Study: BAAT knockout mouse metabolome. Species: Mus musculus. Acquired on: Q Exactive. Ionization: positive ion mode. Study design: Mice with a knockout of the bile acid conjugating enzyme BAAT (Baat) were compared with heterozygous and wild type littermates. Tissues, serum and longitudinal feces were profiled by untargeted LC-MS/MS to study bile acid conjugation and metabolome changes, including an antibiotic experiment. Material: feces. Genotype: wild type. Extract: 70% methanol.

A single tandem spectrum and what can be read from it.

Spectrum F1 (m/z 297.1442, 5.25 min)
strong (>30%): 84.081 [C5H10N+] 126.055 [C6H8NO2+] 297.144 [precursor]
medium (5-30%): 67.054 [C5H7+] 69.070 [C5H9+] 81.070 [C6H9+] 85.065 [C5H9O+] 86.096 [C5H12N+] 130.086 [C6H12NO2+] 279.158
weak (<5%): 55.054 [C4H7+] 57.070 [C4H9+] 79.054 [C6H7+]
ID: C14H21N2O5+; most likely C14H20N2O5 as [M+H]+. No structure assigned. Class: Carboxylic acids and derivatives.
Candidates, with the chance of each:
  CC(=O)NC(CCCCn1ccc(=O)c(O)c1C)C(=O)O as [M+H]+ (in silico) (0.07)
  CC(=O)NC(CCCCn1cc(O)c(=O)cc1C)C(=O)O as [M+H]+ (in silico) (0.06)
  CC(=O)NC(CCCC[n+]1cc(O)cc(CO)c1)C(=O)O as [M]+ (0.05)
  something else (0.82)
